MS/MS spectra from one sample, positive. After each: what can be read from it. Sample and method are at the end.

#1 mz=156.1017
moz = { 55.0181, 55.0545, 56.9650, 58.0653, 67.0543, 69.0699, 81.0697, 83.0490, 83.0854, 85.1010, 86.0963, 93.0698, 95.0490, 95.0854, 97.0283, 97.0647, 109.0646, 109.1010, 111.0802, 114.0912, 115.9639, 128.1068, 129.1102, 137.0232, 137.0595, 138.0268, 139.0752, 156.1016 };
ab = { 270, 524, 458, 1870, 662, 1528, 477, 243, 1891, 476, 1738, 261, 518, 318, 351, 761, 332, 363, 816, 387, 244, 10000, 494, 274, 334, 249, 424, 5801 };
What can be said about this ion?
Tentative: Bemegride (C8H13NO2, [M+H]+), CCC1(C)CC(=O)NC(=O)C1, or a close isomer. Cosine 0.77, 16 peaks. RT = 167 s.
Assigned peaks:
- 55.0181 C3H3O+
- 55.0545 C4H7+
- 67.0543 C5H7+
- 69.0699 C5H9+
- 83.0854 C6H11+
- 85.1010 C6H13+
- 86.0963 C5H12N+
- 93.0698 C7H9+
- 97.0647 C6H9O+
- 111.0802 C7H11O+
- 114.0912 C6H12NO+
- 128.1068 C7H14NO+
- 139.0752 C8H11O2+
- 156.1016 C8H14NO2+ (precursor)

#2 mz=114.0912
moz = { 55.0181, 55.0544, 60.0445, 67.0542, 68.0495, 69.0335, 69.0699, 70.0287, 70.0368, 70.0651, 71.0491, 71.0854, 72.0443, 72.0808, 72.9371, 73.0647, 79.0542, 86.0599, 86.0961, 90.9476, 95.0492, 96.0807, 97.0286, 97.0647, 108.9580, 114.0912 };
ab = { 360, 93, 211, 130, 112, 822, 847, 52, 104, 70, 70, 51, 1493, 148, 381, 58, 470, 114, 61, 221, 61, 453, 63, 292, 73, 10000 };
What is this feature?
The ion is C6H12NO+. (p = 1.00). RT = 167 s.
Assigned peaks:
- 55.0181 C3H3O+
- 55.0544 C4H7+
- 60.0445 C2H6NO+
- 67.0542 C5H7+
- 68.0495 C4H6N+
- 69.0335 C4H5O+
- 69.0699 C5H9+
- 70.0651 C4H8N+
- 71.0491 C4H7O+
- 72.0443 C3H6NO+
- 72.0808 C4H10N+
- 79.0542 C6H7+
- 86.0599 C4H8NO+
- 86.0961 C5H12N+
- 96.0807 C6H10N+
- 97.0647 C6H9O+
- 114.0912 C6H12NO+ (precursor)

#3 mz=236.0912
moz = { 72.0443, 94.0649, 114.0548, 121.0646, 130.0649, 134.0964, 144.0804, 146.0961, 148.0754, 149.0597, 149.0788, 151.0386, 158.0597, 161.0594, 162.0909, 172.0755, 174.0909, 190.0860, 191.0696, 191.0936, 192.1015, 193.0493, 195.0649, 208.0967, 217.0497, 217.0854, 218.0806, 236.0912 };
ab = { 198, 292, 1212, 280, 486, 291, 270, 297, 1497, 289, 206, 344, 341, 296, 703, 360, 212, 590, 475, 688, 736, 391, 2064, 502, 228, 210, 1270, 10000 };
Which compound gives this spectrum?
The ion is C12H14NO4+. (p = 1.00). RT = 168 s.
Assigned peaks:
- 72.0443 C3H6NO+
- 94.0649 C6H8N+
- 114.0548 C5H8NO2+
- 121.0646 C8H9O+
- 130.0649 C9H8N+
- 134.0964 C9H12N+
- 144.0804 C10H10N+
- 146.0961 C10H12N+
- 148.0754 C9H10NO+
- 149.0597 C9H9O2+
- 151.0386 C8H7O3+
- 158.0597 C10H8NO+
- 161.0594 C10H9O2+
- 162.0909 C10H12NO+
- 172.0755 C11H10NO+
- 174.0909 C11H12NO+
- 190.0860 C11H12NO2+
- 191.0696 C11H11O3+
- 191.0936 C11H13NO2+•
- 192.1015 C11H14NO2+
- 193.0493 C10H9O4+
- 195.0649 C10H11O4+
- 208.0967 C11H14NO3+
- 218.0806 C12H12NO3+
- 236.0912 C12H14NO4+ (precursor)

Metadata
Source: Alternaria
Acquired on: Q Exactive
Material: fungal culture extract
Extract: ethyl acetate
Method: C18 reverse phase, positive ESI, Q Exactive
Time: 3 weeks
Project: Chemical and Genetic Fungal Diversity
MassIVE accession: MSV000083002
